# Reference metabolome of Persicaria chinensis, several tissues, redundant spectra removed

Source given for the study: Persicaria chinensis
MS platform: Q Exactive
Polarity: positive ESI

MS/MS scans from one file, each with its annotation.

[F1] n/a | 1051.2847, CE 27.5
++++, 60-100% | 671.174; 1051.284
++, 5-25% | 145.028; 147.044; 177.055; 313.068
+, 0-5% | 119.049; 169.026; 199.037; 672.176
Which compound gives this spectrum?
C52H52NaO22+; most likely C52H52O22 as [M+Na]+. No structure assigned. Class: Carboxylic acids and derivatives. Estimated probability 0.96.
Annotated peaks: 1051.284 precursor; 671.174 C34H32NaO13+; 313.068 C15H14NaO6+; 199.037 C10H8NaO3+; 177.055 C10H9O3+; 169.026 C9H6NaO2+; 147.044 C9H7O2+; 145.028 C9H5O2+; 119.049 C8H7O+

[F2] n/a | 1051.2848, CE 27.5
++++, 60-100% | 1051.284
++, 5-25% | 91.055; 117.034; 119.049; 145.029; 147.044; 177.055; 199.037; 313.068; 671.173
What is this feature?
C52H52NaO22+; most likely C52H52O22 as [M+Na]+. No structure assigned. Class: Carboxylic acids and derivatives. Estimated probability 0.97.
Annotated peaks: 1051.284 precursor; 671.173 C34H32NaO13+; 313.068 C15H14NaO6+; 199.037 C10H8NaO3+; 177.055 C10H9O3+; 147.044 C9H7O2+; 145.029 C9H5O2+; 119.049 C8H7O+; 117.034 C8H5O+; 91.055 C7H7+

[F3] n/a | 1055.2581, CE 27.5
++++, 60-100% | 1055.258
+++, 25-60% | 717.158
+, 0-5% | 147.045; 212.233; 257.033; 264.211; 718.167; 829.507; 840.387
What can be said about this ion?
Not annotated.

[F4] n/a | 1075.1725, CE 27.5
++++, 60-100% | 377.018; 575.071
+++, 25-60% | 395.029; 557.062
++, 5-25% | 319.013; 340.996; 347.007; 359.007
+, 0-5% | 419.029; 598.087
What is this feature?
Not annotated.

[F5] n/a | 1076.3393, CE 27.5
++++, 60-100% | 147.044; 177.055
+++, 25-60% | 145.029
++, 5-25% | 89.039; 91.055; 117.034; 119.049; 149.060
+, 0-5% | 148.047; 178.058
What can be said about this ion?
C53H58NO23+; most likely C53H54O23 as [M+NH4]+. No structure assigned. Class: Carboxylic acids and derivatives. Estimated probability 0.92.
Annotated peaks: 177.055 C10H9O3+; 149.060 C9H9O2+; 147.044 C9H7O2+; 145.029 C9H5O2+; 119.049 C8H7O+; 117.034 C8H5O+; 91.055 C7H7+; 89.039 C7H5+

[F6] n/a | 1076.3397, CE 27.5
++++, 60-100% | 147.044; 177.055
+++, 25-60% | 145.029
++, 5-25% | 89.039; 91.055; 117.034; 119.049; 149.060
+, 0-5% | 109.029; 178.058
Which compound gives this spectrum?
C53H58NO23+; most likely C53H54O23 as [M+NH4]+. No structure assigned. Class: Carboxylic acids and derivatives. Estimated probability 0.92.
Annotated peaks: 177.055 C10H9O3+; 149.060 C9H9O2+; 147.044 C9H7O2+; 145.029 C9H5O2+; 119.049 C8H7O+; 117.034 C8H5O+; 91.055 C7H7+; 89.039 C7H5+

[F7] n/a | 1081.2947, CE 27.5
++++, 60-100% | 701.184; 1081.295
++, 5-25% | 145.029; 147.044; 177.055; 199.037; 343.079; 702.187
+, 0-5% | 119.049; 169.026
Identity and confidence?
No annotation.

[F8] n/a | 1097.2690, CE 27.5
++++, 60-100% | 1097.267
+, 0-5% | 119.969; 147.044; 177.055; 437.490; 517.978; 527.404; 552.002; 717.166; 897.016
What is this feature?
No confident match or formula.

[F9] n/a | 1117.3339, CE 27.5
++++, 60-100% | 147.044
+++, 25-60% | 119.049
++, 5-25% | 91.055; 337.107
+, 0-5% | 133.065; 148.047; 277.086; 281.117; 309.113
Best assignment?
No confident match or formula.

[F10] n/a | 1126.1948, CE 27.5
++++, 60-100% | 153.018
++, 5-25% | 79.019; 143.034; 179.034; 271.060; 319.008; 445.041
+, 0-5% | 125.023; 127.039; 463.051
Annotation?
Unassigned.

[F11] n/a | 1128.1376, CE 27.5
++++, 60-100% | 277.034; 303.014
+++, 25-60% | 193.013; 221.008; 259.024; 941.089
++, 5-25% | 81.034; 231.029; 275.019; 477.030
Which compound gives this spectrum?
Not annotated.

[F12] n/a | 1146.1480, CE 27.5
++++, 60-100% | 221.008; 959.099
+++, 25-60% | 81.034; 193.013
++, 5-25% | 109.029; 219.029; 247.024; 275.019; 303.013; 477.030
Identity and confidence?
No confident match or formula.

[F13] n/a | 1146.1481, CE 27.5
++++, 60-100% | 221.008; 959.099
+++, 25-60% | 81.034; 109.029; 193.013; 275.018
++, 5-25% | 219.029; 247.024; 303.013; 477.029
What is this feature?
Unknown.

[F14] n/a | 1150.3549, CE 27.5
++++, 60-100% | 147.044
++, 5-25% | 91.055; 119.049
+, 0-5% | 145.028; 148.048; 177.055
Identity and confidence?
Not annotated.

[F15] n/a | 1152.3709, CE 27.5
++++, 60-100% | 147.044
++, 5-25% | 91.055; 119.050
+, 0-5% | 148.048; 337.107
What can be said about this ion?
Not annotated.

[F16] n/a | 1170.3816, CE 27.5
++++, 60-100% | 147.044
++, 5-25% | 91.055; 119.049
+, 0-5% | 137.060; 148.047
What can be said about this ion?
No annotation.

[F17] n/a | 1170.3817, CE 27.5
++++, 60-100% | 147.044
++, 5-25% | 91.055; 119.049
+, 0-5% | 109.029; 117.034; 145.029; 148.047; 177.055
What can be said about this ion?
Unassigned.

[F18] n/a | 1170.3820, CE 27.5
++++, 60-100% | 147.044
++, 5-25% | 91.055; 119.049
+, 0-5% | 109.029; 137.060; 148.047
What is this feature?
Unknown.

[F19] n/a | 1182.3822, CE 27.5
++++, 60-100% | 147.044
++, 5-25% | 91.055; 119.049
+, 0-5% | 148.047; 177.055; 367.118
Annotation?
No confident match or formula.
